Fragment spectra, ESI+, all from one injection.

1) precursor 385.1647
strong (>30%): 242.058 [C14H10O4+•] 252.042 [C15H8O4+•] 241.050 [C14H9O4+] 214.063 [C13H10O3+•] 201.055 [C12H9O3+] 269.045 [C15H9O5+] 197.060 [C13H9O2+] 228.042 [C13H8O4+•] 241.086 [C15H13O3+] 265.086 [C17H13O3+]
Interpretation: Likely formula C22H24O6 ([M+H]+, ion C22H25O6+). Elutes at 500 s.

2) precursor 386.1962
strong (>30%): 192.102 [C11H14NO2+] 217.110 [C13H15NO2+•] 162.091 [C10H12NO+] 167.070 [C9H11O3+] 123.044 [C7H7O2+] 149.060 [C9H9O2+] 186.092 [C12H12NO+] 131.049 [C9H7O+] 151.063 [C8H9NO2+•]
medium (5-30%): 270.113 [C16H16NO3+]
Interpretation: The ion is C22H28NO5+. Elutes at 549 s.

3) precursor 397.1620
strong (>30%): 186.065 [C10H11NaO2+•] 397.162 [precursor]
medium (5-30%): 171.042 [C9H8NaO2+] 189.052 [C9H10NaO3+] 187.073 [C10H12NaO2+]
weak (<5%): 233.078 234.086
Interpretation: Likely formula C21H26O6 ([M+Na]+, ion C21H26NaO6+). Elutes at 531 s.
Structure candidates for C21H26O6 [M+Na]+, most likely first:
- CC=Cc1ccc(OC(C)C(O)c2cc(O)c(OC)c(OC)c2)c(OC)c1 10%
- CC=Cc1ccc(OC(C)C(O)c2cc(OC)c(O)c(OC)c2)c(OC)c1 6%
- something else 84%

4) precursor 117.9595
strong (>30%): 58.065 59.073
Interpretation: No confident match or formula. Elutes at 496 s.

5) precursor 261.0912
strong (>30%): 261.091 [precursor] 218.073 [C16H10O+•] 233.097 190.078 [C15H10+•]
medium (5-30%): 246.068 205.102 [C16H13+ loss of C2O2] 98.060 59.047 212.118
Interpretation: Likely formula C18H12O2 ([M+H]+, ion C18H13O2+). Elutes at 554 s.
Structure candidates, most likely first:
- Dihydrotanshinone i, Cc1cccc2c3c(ccc12)C1=C(C(=O)C3=O)C(C)CO1 as [M+H-H2O]+ 17%
- 2,7-dimethylpyrene-4,5-dione, Cc1cc2ccc3cc(C)cc4c(=O)c(=O)c(c1)c2c34 as [M+H]+ 4%
- something else 79%

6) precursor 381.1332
strong (>30%): 307.060 [C18H11O5+ loss of C4H10O] 279.066
medium (5-30%): 335.091 [C20H15O5+ loss of C2H6O] 251.070 [C16H11O3+] 194.115 307.096 [C19H15O4+ loss of C3H6O2] 279.100 123.043 [C7H7O2+] 292.039
weak (<5%): 176.804
Interpretation: The ion is C22H21O6+. Elutes at 504 s.

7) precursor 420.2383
strong (>30%): 123.044 [C7H7O2+] 147.044 [C9H7O2+] 189.091 [C12H13O2+] 137.060 [C8H9O2+]
medium (5-30%): 163.076 [C10H11O2+] 175.076 [C11H11O2+] 177.092 [C11H13O2+] 149.060 [C9H9O2+] 107.049 [C7H7O+] 258.089
Interpretation: Likely formula C23H30O6 ([M+NH4]+, ion C23H34NO6+). Elutes at 526 s.

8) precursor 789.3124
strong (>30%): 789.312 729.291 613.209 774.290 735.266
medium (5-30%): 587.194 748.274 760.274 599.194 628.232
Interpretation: Unassigned. Elutes at 548 s.

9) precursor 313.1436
strong (>30%): 123.044 [C7H7O2+] 203.070 [C12H11O3+] 137.059 [C8H9O2+]
medium (5-30%): 161.060 [C10H9O2+] 243.066 [C14H11O4+ loss of C5H10] 175.075 [C11H11O2+] 177.091 [C11H13O2+] 149.060 [C9H9O2+] 285.113 271.097 [C16H15O4+ loss of C3H6]
Interpretation: The ion is C19H21O4+. Elutes at 539 s.

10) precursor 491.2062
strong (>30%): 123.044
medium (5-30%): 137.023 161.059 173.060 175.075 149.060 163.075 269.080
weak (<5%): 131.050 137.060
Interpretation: Not annotated. Elutes at 548 s.

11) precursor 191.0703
strong (>30%): 103.054 [C8H7+ loss of C3H4O3] 131.049 [C9H7O+ loss of C2H4O2]
medium (5-30%): 117.070 [C9H9+ loss of C2H2O3] 55.934 145.065 [C10H9O+ loss of CH2O2] 121.065 [C8H9O+ loss of C3H2O2] 91.054 [C7H7+] 107.049 [C7H7O+ loss of C4H4O2] 79.054 [C6H7+] 116.966
Interpretation: The ion is C11H11O3+. Elutes at 508 s.

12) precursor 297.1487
strong (>30%): 193.101 [C15H13+] 59.049 [C3H7O+] 221.096 [C16H13O+ loss of C3H8O2] 123.044 [C7H7O2+]
medium (5-30%): 178.078 [C14H10+•] 206.073 [C15H10O+•] 131.049 [C9H7O+] 103.054 [C8H7+] 149.060 [C9H9O2+] 161.059 [C10H9O2+]
Interpretation: The ion is C19H21O3+. Elutes at 496 s.

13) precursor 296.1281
strong (>30%): 255.089 [C15H13NO3+•] 226.087 [C14H12NO2+ loss of C4H6O]
medium (5-30%): 227.094 [C14H13NO2+•] 210.092 [C14H12NO+ loss of C4H6O2] 199.099 [C13H13NO+•] 214.050 [C12H8NO3+ loss of C6H10] 173.084
weak (<5%): 209.084 254.081 255.063
Interpretation: Likely formula C18H17NO3 ([M+H]+, ion C18H18NO3+). Elutes at 536 s.

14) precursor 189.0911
strong (>30%): 129.070 [C10H9+ loss of C2H4O2] 148.052 [C9H8O2+•] 128.062 [C10H8+•]
medium (5-30%): 91.054 [C7H7+ loss of C5H6O2] 161.060 [C10H9O2+ loss of C2H4] 121.065 [C8H9O+ loss of C4H4O] 102.954 115.054 [C9H7+ loss of C3H6O2] 120.965 145.065 [C10H9O+ loss of C2H4O]
Interpretation: The ion is C12H13O2+. Elutes at 518 s.

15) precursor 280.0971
strong (>30%): 264.065 [C16H10NO3+ loss of CH4] 280.097 [precursor] 236.071 [C15H10NO2+ loss of C2H4O]
medium (5-30%): 265.073 [C16H11NO3+•] 219.068 [C15H9NO+•] 251.058 235.063
weak (<5%): 248.071 [C16H10NO2+ loss of CH4O] 247.063 139.038
Interpretation: The ion is C17H14NO3+. Elutes at 551 s.

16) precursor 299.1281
strong (>30%): 123.044 [C7H7O2+] 137.060 [C8H9O2+]
medium (5-30%): 129.070 [C10H9+] 157.065 [C11H9O+] 107.049 [C7H7O+] 103.054 [C8H7+] 189.091 [C12H13O2+]
weak (<5%): 258.089 131.049 [C9H7O+] 91.054
Interpretation: Likely formula C18H18O4 ([M+H]+, ion C18H19O4+). Elutes at 526 s.
Structure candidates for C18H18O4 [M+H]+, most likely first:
- C=CCc1cc2c(c(OC)c1)OC(c1ccc(O)c(O)c1)C2 (in silico) 11%
- something else 89%

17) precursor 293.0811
strong (>30%): 247.075 [C17H11O2+ loss of CH2O2] 293.081 [precursor] 275.071 [C18H11O3+ loss of H2O] 219.081 [C16H11O+ loss of C2H2O3] 209.096 [C15H13O+ loss of C3O3] 237.091 [C16H13O2+ loss of C2O2] 191.085 [C15H11+]
medium (5-30%): 276.078 [C18H12O3+•] 265.086 [C17H13O3+ loss of CO] 250.062
Interpretation: The ion is C18H13O4+. Elutes at 507 s.

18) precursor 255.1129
strong (>30%): 200.107 [C13H14NO+ loss of C2HNO] 159.068 [C10H9NO+•] 255.113 [precursor]
medium (5-30%): 181.065 [C13H9O+ loss of C2H6N2O] 93.033 [C6H5O+] 237.055 209.060 [C14H9O2+ loss of CH6N2] 153.070 [C12H9+] 171.068 227.118 [C14H15N2O+ loss of CO]
Interpretation: Best ion formula, uncertain: C15H15N2O2+. Elutes at 505 s.

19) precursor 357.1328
strong (>30%): 147.044 [C9H7O2+] 148.052 [C9H8O2+•] 123.044 [C7H7O2+]
medium (5-30%): 131.049 [C9H7O+] 135.044 [C8H7O2+] 149.060 [C9H9O2+] 119.049 [C8H7O+] 107.049 [C7H7O+] 163.039 [C9H7O3+] 165.055 [C9H9O3+]
Interpretation: The ion is C20H21O6+. Elutes at 510 s.

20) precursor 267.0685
strong (>30%): 165.001 [C8H5O2S+]
medium (5-30%): 137.006 [C7H5OS+] 178.026 [C9H6O4+•] 125.005 [C6H5OS+] 211.006 [C9H7O4S+ loss of C4H8] 183.011 [C8H7O3S+ loss of C5H8O] 239.038 149.023 [C8H5O3+] 195.011 [C9H7O3S+ loss of C4H8O] 167.016 [C8H7O2S+]
Interpretation: Likely formula C13H14O4S ([M+H]+, ion C13H15O4S+). Elutes at 522 s.

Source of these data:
Source: Piper
Instrument: Orbitrap ID-X
Preparation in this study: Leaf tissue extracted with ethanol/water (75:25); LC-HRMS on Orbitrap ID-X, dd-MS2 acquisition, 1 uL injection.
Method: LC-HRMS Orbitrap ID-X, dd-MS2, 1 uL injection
Extract: ethanol/water 75:25
Material: leaf
Project: Piper Plants LC-HRMS Screening
Repository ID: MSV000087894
